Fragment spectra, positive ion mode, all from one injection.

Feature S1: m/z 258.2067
{183.174, 0.080} [C12H23O+] {109.101, 0.111} [C8H13+] {95.086, 0.173} [C7H11+] {90.055, 0.142} {85.101, 0.130} [C6H13+] {83.086, 0.056} [C6H11+] {81.070, 0.084} [C6H9+] {76.040, 1.000} [C2H6NO2+] {71.086, 0.169} [C5H11+] {57.070, 0.277} [C4H9+]
Interpretation: Putatively N-Lauroylglycine (C14H27NO3, [M+H]+): O=C(CCCCCCCCCCC)NCC(=O)O Chain isomers are possible. Compound class: Organic acids and derivatives > Carboxylic acids and derivatives. Retention 294 s.

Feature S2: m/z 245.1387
{245.138, 0.595} [C12H21O5+ precursor] {189.112, 0.767} [C9H17O4+] {171.102, 0.240} [C9H15O3+] {125.096, 0.994} [C8H13O+] {107.086, 0.247} [C8H11+] {97.101, 1.000} [C7H13+] {83.086, 0.293} [C6H11+] {67.055, 0.158} [C5H7+] {57.034, 0.129} [C3H5O+] {55.055, 0.164} [C4H7+]
Interpretation: Ion formula C12H21O5+; adduct and structure open. Retention 332 s.

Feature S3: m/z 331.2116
{189.112, 1.000} [C9H17O4+] {171.102, 0.323} [C9H15O3+] {153.091, 0.084} [C9H13O2+] {143.107, 0.125} [C8H15O2+] {135.080, 0.069} [C9H11O+] {125.096, 0.789} [C8H13O+] {107.086, 0.131} [C8H11+] {97.101, 0.534} [C7H13+] {83.086, 0.165} [C6H11+] {55.055, 0.111} [C4H7+]
Interpretation: C17H31O6+; most likely C17H30O6 as [M+H]+. No structure assigned. Retention 260 s.
Chance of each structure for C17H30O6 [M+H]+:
O=C(O)CCCCCCCOC(=O)CCCCCCCC(=O)O (in silico) (0.10)
none of these (0.90)

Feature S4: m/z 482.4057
{465.381, 0.083} {301.952, 0.058} {283.175, 0.076} [C12H27O7+] {224.153, 0.049} {177.112, 0.119} {133.086, 0.433} {89.060, 1.000} {85.102, 0.146} [C6H13+] {71.086, 0.294} [C5H11+] {57.070, 0.239} [C4H9+]
Interpretation: C25H56NO7+; most likely C25H52O7 as [M+NH4]+. No structure assigned. Class: Organooxygen compounds. Retention 339 s.
Chance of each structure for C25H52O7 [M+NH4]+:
CCCCCCCCCCCCCOCCOCCOCCOCCOCCOCCO (0.30)
CC(C)CCCCCCCCCCOCCOCCOCCOCCOCCOCCO (0.11)
none of these (0.59)

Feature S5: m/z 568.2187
{193.086, 0.181} [C11H13O3+] {149.060, 1.000} [C9H9O2+] {105.034, 0.133} [C7H5O+]
Interpretation: C30H34NO10+; most likely C30H30O10 as [M+NH4]+. No structure assigned. Retention 326 s.
Chance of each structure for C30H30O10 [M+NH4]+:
O=C(OCCOCCOC(=O)c1ccccc1C(=O)OCCOCCOC(=O)c1ccccc1)c1ccccc1 (in silico) (0.19)
none of these (0.81)

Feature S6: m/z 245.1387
{245.139, 0.714} [C12H21O5+ precursor] {189.112, 0.714} [C9H17O4+] {171.101, 0.310} [C9H15O3+] {135.081, 0.134} [C9H11O+] {125.096, 1.000} [C8H13O+] {107.086, 0.282} [C8H11+] {97.101, 0.712} [C7H13+] {83.086, 0.205} [C6H11+] {67.055, 0.125} [C5H7+] {55.055, 0.228} [C4H7+]
Interpretation: Level 3: related to the [M+H]+ ion of Diethyl 2-methyl-3-oxosuccinate, CCOC(=O)C(=O)C(C)C(=O)OCC, with +C3H6 (+42.0470 Da). (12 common, 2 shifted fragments) Likely C12H20O5, observed as [M+H]+. The scaffold is a hypothesis. Retention 297 s.

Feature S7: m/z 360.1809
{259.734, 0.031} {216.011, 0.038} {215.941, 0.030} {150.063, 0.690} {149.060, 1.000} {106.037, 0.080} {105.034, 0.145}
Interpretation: Unknown. Retention 297 s.

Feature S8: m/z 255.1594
{227.128, 1.000} [C12H19O4+] {181.123, 0.118} [C11H17O2+] {163.112, 0.681} [C11H15O+] {145.101, 0.248} [C11H13+] {135.117, 0.500} [C10H15+] {121.101, 0.136} [C9H13+] {107.086, 0.138} [C8H11+] {95.086, 0.229} [C7H11+] {93.070, 0.146} [C7H9+] {81.070, 0.110} [C6H9+]
Interpretation: C14H23O4+; most likely C14H22O4 as [M+H]+. No structure assigned. Retention 272 s.

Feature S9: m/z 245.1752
{217.143, 0.554} [C11H21O4+] {171.101, 0.118} [C9H15O3+] {153.091, 0.368} {135.080, 0.414} {125.096, 1.000} [C8H13O+] {107.086, 0.408} [C8H11+] {97.101, 0.780} [C7H13+] {83.086, 0.190} [C6H11+] {79.054, 0.119} {55.055, 0.137}
Interpretation: [M+H]+ of Diethyl azelate (C13H24O4); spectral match. CCOC(=O)CCCCCCCC(=O)OCC. Compound class: Lipids and lipid-like molecules > Fatty Acyls. Retention 307 s.

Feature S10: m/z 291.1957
{242.292, 0.031} {179.070, 0.095} [C10H11O3+] {161.060, 0.067} [C10H9O2+] {137.060, 1.000} [C8H9O2+] {135.080, 0.122} [C9H11O+] {121.065, 0.451} [C8H9O+] {109.065, 0.061} [C7H9O+] {71.086, 0.600} [C5H11+] {57.070, 0.692} [C4H9+]
Interpretation: Ion formula C18H27O3+; adduct and structure open. Class: Phenol ethers. Retention 329 s.
Chance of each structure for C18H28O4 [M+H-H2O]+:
CCCCC(CC)COC(=O)CC(O)c1ccc(OC)cc1 (in silico) (0.15)
none of these (0.85)

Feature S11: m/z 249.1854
{249.184, 0.103} [C16H25O2+ precursor] {193.123, 0.078} [C12H17O2+] {179.107, 1.000} [C11H15O2+] {137.060, 0.069} [C8H9O2+] {133.101, 0.122} [C10H13+] {109.101, 0.078} [C8H13+] {109.028, 0.380} [C6H5O2+] {81.070, 0.061} [C6H9+] {71.086, 0.097} [C5H11+]
Interpretation: Ion formula C16H25O2+; adduct and structure open. Retention 323 s.
Chance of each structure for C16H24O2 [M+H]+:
2,5-bis(2-methylbutan-2-yl)cyclohexa-2,5-diene-1,4-dione, CCC(C)(C)C1=CC(=O)C(C(C)(C)CC)=CC1=O (0.26)
11-hydroxyhexadeca-7,9-diyn-6-one, CCCCCC(=O)C#CC#CC(O)CCCCC (0.12)
none of these (0.62)

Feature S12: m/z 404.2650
{387.238, 0.147} [C20H35O7+] {369.228, 1.000} [C20H33O6+] {312.071, 0.221} {227.128, 0.234} [C12H19O4+] {189.112, 0.598} [C9H17O4+] {171.102, 0.287} [C9H15O3+] {125.096, 0.687} [C8H13O+] {107.086, 0.161} [C8H11+] {97.101, 0.441} [C7H13+] {78.014, 0.165}
Interpretation: C20H38NO7+; most likely C20H34O7 as [M+NH4]+. No structure assigned. Retention 287 s.

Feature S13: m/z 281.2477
{133.101, 0.404} [C10H13+] {109.101, 0.539} [C8H13+] {97.101, 0.743} [C7H13+] {95.086, 0.798} [C7H11+] {83.086, 1.000} [C6H11+] {81.070, 0.792} [C6H9+] {71.086, 0.378} [C5H11+] {69.070, 0.899} [C5H9+] {67.055, 0.386} [C5H7+] {57.070, 0.563} [C4H9+]
Interpretation: Ion formula C18H33O2+; adduct and structure open. Class: Fatty Acyls. Retention 296 s.

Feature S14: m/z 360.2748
{325.202, 0.055} {155.107, 0.034} {151.112, 0.033} {125.096, 0.044} [C8H13O+] {109.101, 0.085} [C8H13+] {106.050, 1.000} [C3H8NO3+] {88.039, 0.115} [C3H6NO2+] {60.045, 0.494} [C2H6NO+]
Interpretation: C19H38NO5+; most likely C19H37NO5 as [M+H]+. No structure assigned. Class: Carboxylic acids and derivatives. Retention 294 s.
Chance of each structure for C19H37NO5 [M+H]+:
O=C(CCCCCCCCCCCCCCCO)NC(CO)C(=O)O (in silico) (0.10)
3-hydroxyhexadecanoyl serine, CCCCCCCCCCCCCC(O)CC(=O)NC(CO)C(=O)O (in silico) (0.04)
none of these (0.86)

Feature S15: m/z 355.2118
{189.112, 0.102} [C9H17O4+] {171.102, 0.035} {167.107, 1.000} [C10H15O2+] {149.097, 0.115} [C10H13O+] {125.096, 0.109} [C8H13O+] {121.101, 0.077} [C9H13+] {107.086, 0.801} [C8H11+] {97.101, 0.047} [C7H13+] {93.070, 0.045} [C7H9+]
Interpretation: Ion formula C19H31O6+; adduct and structure open. Retention 258 s.

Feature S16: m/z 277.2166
{277.217, 0.368} [C18H29O2+ precursor] {179.143, 1.000} [C12H19O+] {135.117, 0.530} [C10H15+] {121.101, 0.433} [C9H13+] {107.086, 0.439} [C8H11+] {93.070, 0.851} [C7H9+] {81.070, 0.506} [C6H9+] {79.055, 0.425} [C6H7+] {71.086, 0.607} [C5H11+] {67.055, 0.290} [C5H7+]
Interpretation: Ion formula C18H29O2+; adduct and structure open. Retention 327 s.

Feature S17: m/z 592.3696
{415.233, 0.283} [C21H35O8+] {387.238, 0.496} [C20H35O7+] {369.227, 0.387} [C20H33O6+] {245.139, 0.224} [C12H21O5+] {227.128, 0.906} [C12H19O4+] {189.112, 0.710} [C9H17O4+] {171.102, 0.290} [C9H15O3+] {125.096, 1.000} [C8H13O+] {107.086, 0.175} [C8H11+] {97.101, 0.651} [C7H13+]
Interpretation: C29H54NO11+; most likely C29H50O11 as [M+NH4]+. No structure assigned. Retention 279 s.

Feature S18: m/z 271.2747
{271.275, 0.354} [C16H35N2O+ precursor] {254.248, 0.189} [C16H32NO+] {240.233, 1.000} [C15H30NO+] {133.101, 0.055} [C10H13+] {121.101, 0.037} {95.086, 0.051} [C7H11+] {93.070, 0.037} {83.086, 0.038} {81.070, 0.040} {79.054, 0.040}
Interpretation: C16H35N2O+; most likely C16H34N2O as [M+H]+. No structure assigned. Retention 256 s.
Chance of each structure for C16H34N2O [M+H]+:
N-[3-(methylamino)propyl]dodecanamide, CCCCCCCCCCCC(=O)NCCCNC (0.49)
none of these (0.51)

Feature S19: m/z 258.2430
{258.243, 0.207} [C15H32NO2+ precursor] {241.217, 0.094} [C15H29O2+] {115.009, 0.049} {89.000, 0.054} {81.070, 0.063} [C6H9+] {76.076, 1.000} [C3H10NO+] {76.040, 0.055} [C2H6NO2+] {71.086, 0.077} [C5H11+] {58.066, 0.252} [C3H8N+] {57.071, 0.069} [C4H9+]
Interpretation: C15H32NO2+; most likely C15H31NO2 as [M+H]+. No structure assigned. Class: Fatty Acyls. Retention 296 s.
Chance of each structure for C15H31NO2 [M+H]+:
Lauric isopropanolamide, CCCCCCCCCCCC(=O)NCC(C)O (0.30)
N-(3-hydroxypropyl)dodecanamide, CCCCCCCCCCCC(=O)NCCCO (0.03)
none of these (0.67)

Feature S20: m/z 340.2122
{323.186, 0.547} [C18H27O5+] {305.175, 0.786} [C18H25O4+] {287.164, 1.000} [C18H23O3+] {259.170, 0.448} [C17H23O2+] {221.118, 0.910} [C13H17O3+] {219.139, 0.136} [C14H19O2+] {179.070, 0.204} [C10H11O3+] {153.091, 0.172} [C9H13O2+] {85.065, 0.635} [C5H9O+] {57.070, 0.451} [C4H9+]
Interpretation: C18H30NO5+; most likely C18H26O5 as [M+NH4]+. No structure assigned. Retention 285 s.

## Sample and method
Species: Homo sapiens
MS platform: Q Exactive
Material: skin swab
Study: Pharm vs Control Skin study
MassIVE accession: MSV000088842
